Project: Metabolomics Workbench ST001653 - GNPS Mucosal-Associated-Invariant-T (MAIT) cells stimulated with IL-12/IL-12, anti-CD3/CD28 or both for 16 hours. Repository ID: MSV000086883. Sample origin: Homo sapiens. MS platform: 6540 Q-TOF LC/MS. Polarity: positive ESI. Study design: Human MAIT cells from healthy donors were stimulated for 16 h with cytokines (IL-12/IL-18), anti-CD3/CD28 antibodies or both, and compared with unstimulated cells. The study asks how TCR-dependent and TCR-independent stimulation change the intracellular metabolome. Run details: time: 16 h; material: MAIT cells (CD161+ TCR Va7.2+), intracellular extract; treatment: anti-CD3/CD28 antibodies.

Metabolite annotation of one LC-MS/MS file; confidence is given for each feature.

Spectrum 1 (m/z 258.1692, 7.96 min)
67.0526 (10), 69.0704 (14, C5H9+), 72.0801 (11, C4H10N+), 73.0282 (6, C3H5O2+), 81.0697 (49, C6H9+), 84.0803 (86, C5H10N+), 85.0628 (8), 85.0833 (7), 86.0957 (13, C5H12N+), 95.0840 (9), 100.0384 (11, C4H6NO2+), 123.1171 (100, C9H15+), 158.1515 (10), 258.1685 (41, C13H24NO4+ (precursor))
Call: Ion C13H24NO4+, likely [M+H]+ of C13H23NO4; structure open. Estimated probability 0.94.
Possible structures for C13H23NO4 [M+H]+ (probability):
4-oxo-4-(2,2,6,6-tetramethylpiperidin-4-yl)oxybutanoic acid, CC1(C)CC(OC(=O)CCC(=O)O)CC(C)(C)N1 49%
none of these 51%

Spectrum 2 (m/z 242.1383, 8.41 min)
72.9355 (9), 83.0485 (14, C5H7O+), 84.0791 (8), 85.0285 (100, C4H5O2+), 86.0299 (18), 96.0814 (24, C6H10N+), 108.0437 (11, C6H6NO+), 121.9679 (9), 138.0910 (54, C8H12NO+), 145.0464 (13), 186.9136 (13), 196.9272 (16), 202.1069 (10, C9H16NO4+ loss of C3H4), 242.1373 (53, C12H20NO4+ (precursor))
Call: Composition C12H20NO4+; not identified further. Estimated probability 0.97.

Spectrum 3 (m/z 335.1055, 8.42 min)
87.0272 (12), 91.0540 (17, C7H7+), 105.0356 (8, C4H9OS+), 107.0843 (8, C8H11+), 115.0504 (7, C4H7N2O2+), 128.0521 (8, C6H10NS+), 159.0912 (40, C10H11N2+), 160.0909 (18), 185.0707 (35, C11H9N2O+), 186.0714 (8), 203.0812 (14, C11H11N2O2+), 257.1265 (12, C15H17N2O2+ loss of CH2O2S), 289.0985 (7, C15H17N2O2S+ loss of CH2O2), 335.1043 (100, C16H19N2O4S+ (precursor))
Call: Ion C16H19N2O4S+, likely [M+H]+ of C16H18N2O4S; structure open. Estimated probability 0.81.
Possible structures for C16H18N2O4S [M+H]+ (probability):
Penicillin G, CC1(C)SC2C(NC(=O)Cc3ccccc3)C(=O)N2C1C(=O)O 34%
benzylpenillic acid, CC1(C)SC2C(C(=O)O)N=C(Cc3ccccc3)N2C1C(=O)O 18%
benzylpenicillenic acid, CC(C)(S)C(NC=C1N=C(Cc2ccccc2)OC1=O)C(=O)O 16%
CC(C)(S)C(N=Cc1nc(Cc2ccccc2)oc1O)C(=O)O 9%
none of these 23%

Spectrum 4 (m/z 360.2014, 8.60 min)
62.0602 (10, C2H8NO+), 81.0690 (8, C6H9+), 102.0912 (100, C5H12NO+), 103.0942 (7), 104.0940 (5), 123.1163 (17, C9H15+), 360.1993 (17, C17H30NO7+ (precursor))
Call: Ion C17H30NO7+, likely [M+H]+ of C17H29NO7; structure open. Estimated probability 0.90.
Possible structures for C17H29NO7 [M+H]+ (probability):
CC1(C)CC(OC(=O)CC(CC(=O)O)C(=O)O)CC(C)(C)N1CCO (in silico) 13%
none of these 87%

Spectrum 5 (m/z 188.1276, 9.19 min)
67.0540 (26, C5H7+), 72.0461 (30), 75.0535 (7), 81.9068 (11), 84.0803 (22, C5H10N+), 95.0488 (51, C6H7O+ loss of C3H11NO2), 111.9614 (7), 112.0746 (100, C6H10NO+ loss of C3H8O2), 113.0591 (28, C6H9O2+ loss of C3H9NO), 114.0993 (40), 122.9204 (22), 130.0844 (8), 135.9972 (14), 149.9374 (31)
Call: Composition C9H18NO3+; not identified further. Estimated probability 0.99.
